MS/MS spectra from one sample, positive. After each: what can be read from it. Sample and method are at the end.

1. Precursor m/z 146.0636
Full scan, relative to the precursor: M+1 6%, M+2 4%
* 55.055/0.639 = C4H7+ (C2H5NOS lost)
* 61.011/0.751 = C2H5S+ (C4H7NO lost)
* 65.006/0.270 = CH5OS+ (C5H7N lost)
* 75.027/0.154 = C3H7S+ (C3H5NO lost)
* 81.034/0.290 = C5H5O+ (CH7NS lost)
* 82.066/0.606 = C5H8N+ (CH4OS lost)
* 87.026/0.588 = C4H7S+ (C2H5NO lost)
* 98.060/0.460 = C5H8NO+ (CH4S lost)
* 101.042/0.584 = C5H9S+ (CH3NO lost)
* 129.037/0.104 = C6H9OS+ (NH3 lost)
* 146.064/1.000 = C6H12NOS+ (precursor)
Assignment: Composition C6H12NOS+; not identified further. Class: Sulfoxides. (p = 1.00). Retention 14.3 min. Collision energy 30.

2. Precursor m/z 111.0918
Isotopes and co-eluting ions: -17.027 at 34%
* 68.050/0.102 = C4H6N+ (C2H5N lost)
* 70.065/0.176 = C4H8N+ (C2H3N lost)
* 101.946/0.022
* 111.092/1.000 = C6H11N2+ (precursor)
Assignment: Composition C6H11N2+; not identified further. (p = 0.99). Retention 14.3 min. Collision energy 30.

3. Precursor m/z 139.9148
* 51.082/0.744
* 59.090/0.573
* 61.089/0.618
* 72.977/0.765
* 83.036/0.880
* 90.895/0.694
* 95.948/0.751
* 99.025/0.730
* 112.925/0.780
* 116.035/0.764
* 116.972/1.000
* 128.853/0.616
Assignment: No annotation. Retention 14.3 min. Collision energy 30.

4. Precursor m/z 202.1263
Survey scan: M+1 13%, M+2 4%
* 58.065/0.018
* 65.006/0.073
* 79.054/0.061 = C6H7+
* 81.070/0.035 = C6H9+
* 82.065/0.057 = C5H8N+
* 93.070/0.154 = C7H9+
* 95.086/0.039 = C7H11+
* 96.081/0.052 = C6H10N+
* 97.101/0.009
* 114.956/0.059
* 121.101/0.084 = C9H13+ (CH7NOS lost)
* 132.967/0.052
* 138.128/0.369 = C9H16N+ (CH4OS lost)
* 178.960/0.063
* 202.126/1.000 = C10H20NOS+ (precursor)
Assignment: Formula C10H19NOS, ion [M+H]+. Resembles 9-methanesulfinylnonanenitrile (CS(=O)CCCCCCCCC#N) but not peak for peak; possibly an isomer. Compound class: Organosulfur compounds / Sulfoxides. Retention 14.3 min. Collision energy 30.

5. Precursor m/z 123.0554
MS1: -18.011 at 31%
* 69.939/0.026
* 80.050/0.092 = C5H6N+ (HNCO lost)
* 96.044/0.029 = C5H6NO+ (HCN lost)
* 123.055/1.000 = C6H7N2O+ (precursor)
Assignment: Likely formula C6H6N2O ([M+H]+, ion C6H7N2O+). (p = 0.91). Retention 14.3 min. Collision energy 30.
Chance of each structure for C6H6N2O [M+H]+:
- Nicotinamide, NC(=O)c1cccnc1, p=0.48
- Isonicotinamide, NC(=O)c1ccncc1, p=0.18
- other, p=0.34

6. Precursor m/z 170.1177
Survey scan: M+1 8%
* 55.018/0.049 = C3H3O+
* 55.055/0.332 = C4H7+
* 57.070/0.090 = C4H9+
* 58.066/0.029
* 67.054/0.229 = C5H7+
* 69.033/0.096 = C4H5O+
* 69.070/0.050 = C5H9+
* 79.054/0.241 = C6H7+ (C3H9NO2 lost)
* 81.070/0.125 = C6H9+ (C3H7NO2 lost)
* 83.086/0.599 = C6H11+ (C3H5NO2 lost)
* 84.081/0.023
* 86.060/0.109 = C4H8NO+ (C5H8O lost)
* 92.049/0.044 = C6H6N+ (C3H10O2 lost)
* 93.057/0.044
* 93.070/0.186 = C7H9+ (C2H7NO2 lost)
* 97.101/1.000 = C7H13+ (C2H3NO2 lost)
* 100.076/0.051 = C5H10NO+ (C4H6O lost)
* 100.112/0.096 = C6H14N+ (C3H2O2 lost)
* 107.086/0.812 = C8H11+ (CH5NO2 lost)
* 109.101/0.136 = C8H13+ (CH3NO2 lost)
* 117.070/0.023
* 124.112/0.492 = C8H14N+ (CH2O2 lost)
* 125.096/0.967 = C8H13O+ (CH3NO lost)
* 135.081/0.456 = C9H11O+ (H2O + NH3 lost)
* 142.123/0.470 = C8H16NO+ (CO lost)
* 152.107/0.086 = C9H14NO+ (H2O lost)
* 153.091/0.227 = C9H13O2+ (NH3 lost)
* 170.117/0.952 = C9H16NO2+ (precursor)
Assignment: Composition C9H16NO2+; not identified further. (p = 1.00). Retention 14.3 min. Collision energy 30.

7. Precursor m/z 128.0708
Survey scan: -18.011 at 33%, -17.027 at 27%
* 82.065/0.583 = C5H8N+ (CH2O2 lost)
* 85.921/0.150
* 89.864/0.129
* 100.076/0.179 = C5H10NO+ (CO lost)
* 128.070/1.000 = C6H10NO2+ (precursor)
Assignment: Composition C6H10NO2+; not identified further. Class: Carboxylic acids and derivatives. (p = 0.98). Retention 14.3 min. Collision energy 30.

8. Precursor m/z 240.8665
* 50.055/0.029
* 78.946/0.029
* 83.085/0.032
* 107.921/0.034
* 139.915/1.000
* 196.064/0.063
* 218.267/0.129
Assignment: Unknown. Retention 14.3 min. Collision energy 30.

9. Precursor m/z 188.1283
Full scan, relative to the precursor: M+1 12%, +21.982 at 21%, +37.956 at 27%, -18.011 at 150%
* 55.055/0.037 = C4H7+
* 65.006/0.086
* 65.894/0.022
* 67.054/0.039 = C5H7+
* 79.054/0.147 = C6H7+
* 81.070/0.022 = C6H9+
* 82.065/0.023 = C5H8N+
* 83.086/0.049 = C6H11+
* 97.101/0.192 = C7H13+ (C2H5NO3 lost)
* 107.086/0.271 = C8H11+ (CH7NO3 lost)
* 124.112/0.346 = C8H14N+ (CH2O2 + H2O lost)
* 125.096/0.259 = C8H13O+ (CH5NO2 lost)
* 135.080/0.192 = C9H11O+ (2 H2O + NH3 lost)
* 142.123/0.203 = C8H16NO+ (CH2O2 lost)
* 152.107/0.050 = C9H14NO+ (2 H2O lost)
* 153.092/0.163 = C9H13O2+ (H2O + NH3 lost)
* 170.118/1.000 = C9H16NO2+ (H2O lost)
* 171.103/0.034
Assignment: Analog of Azelaic acid (O=C(O)CCCCCCCC(=O)O); mass difference -0.9840, +HN -O. Ion C9H18NO3+, neutral C9H17NO3. The scaffold is a hypothesis. Retention 14.3 min. Collision energy 30.

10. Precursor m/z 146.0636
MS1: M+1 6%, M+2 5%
* 53.039/0.103 = C4H5+ (C2H7NOS lost)
* 54.913/0.076
* 55.055/0.806 = C4H7+ (C2H5NOS lost)
* 61.011/0.831 = C2H5S+ (C4H7NO lost)
* 65.006/0.139 = CH5OS+ (C5H7N lost)
* 81.034/0.160 = C5H5O+ (CH7NS lost)
* 82.065/0.648 = C5H8N+ (CH4OS lost)
* 87.026/0.535 = C4H7S+ (C2H5NO lost)
* 96.070/0.069
* 98.060/0.555 = C5H8NO+ (CH4S lost)
* 101.042/0.761 = C5H9S+ (CH3NO lost)
* 146.063/1.000 = C6H12NOS+ (precursor)
Assignment: Composition C6H12NOS+; not identified further. Class: Sulfoxides. (p = 1.00). Retention 14.3 min. Collision energy 30.

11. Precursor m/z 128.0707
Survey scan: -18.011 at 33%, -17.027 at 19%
* 80.049/0.129 = C5H6N+ (CH4O2 lost)
* 82.065/0.688 = C5H8N+ (CH2O2 lost)
* 91.016/0.115
* 100.076/0.145 = C5H10NO+ (CO lost)
* 110.060/0.140 = C6H8NO+ (H2O lost)
* 128.071/1.000 = C6H10NO2+ (precursor)
Assignment: Likely formula C6H9NO2 ([M+H]+, ion C6H10NO2+). (p = 0.88). Retention 14.3 min. Collision energy 30.

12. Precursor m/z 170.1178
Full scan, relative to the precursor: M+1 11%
* 55.018/0.040 = C3H3O+
* 55.055/0.336 = C4H7+
* 57.070/0.101 = C4H9+
* 58.065/0.031
* 67.054/0.236 = C5H7+
* 69.034/0.094 = C4H5O+
* 69.070/0.039
* 70.065/0.024
* 79.054/0.275 = C6H7+ (C3H9NO2 lost)
* 81.070/0.128 = C6H9+ (C3H7NO2 lost)
* 83.049/0.022
* 83.086/0.609 = C6H11+ (C3H5NO2 lost)
* 84.081/0.021
* 86.060/0.101 = C4H8NO+ (C5H8O lost)
* 92.050/0.026
* 93.070/0.168 = C7H9+ (C2H7NO2 lost)
* 95.049/0.027
* 97.101/0.941 = C7H13+ (C2H3NO2 lost)
* 100.076/0.039
* 100.112/0.089 = C6H14N+ (C3H2O2 lost)
* 107.086/0.806 = C8H11+ (CH5NO2 lost)
* 109.102/0.081 = C8H13+ (CH3NO2 lost)
* 111.081/0.072 = C7H11O+ (C2H5NO lost)
* 117.070/0.031
* 124.076/0.030
* 124.112/0.432 = C8H14N+ (CH2O2 lost)
* 125.096/1.000 = C8H13O+ (CH3NO lost)
* 126.091/0.021
* 135.081/0.489 = C9H11O+ (H2O + NH3 lost)
* 141.001/0.028
* 142.123/0.410 = C8H16NO+ (CO lost)
* 147.907/0.021
* 152.107/0.117 = C9H14NO+ (H2O lost)
* 153.091/0.240 = C9H13O2+ (NH3 lost)
* 170.118/0.884 = C9H16NO2+ (precursor)
Assignment: Composition C9H16NO2+; not identified further. (p = 1.00). Retention 14.3 min. Collision energy 30.

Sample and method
Source: Arabidopsis thaliana
Mass spectrometer: Thermo Q Exactive HF hybrid Orbitrap
Sample: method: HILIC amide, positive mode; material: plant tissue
Project: Arabidopsis Nit1 knockout metabolomics
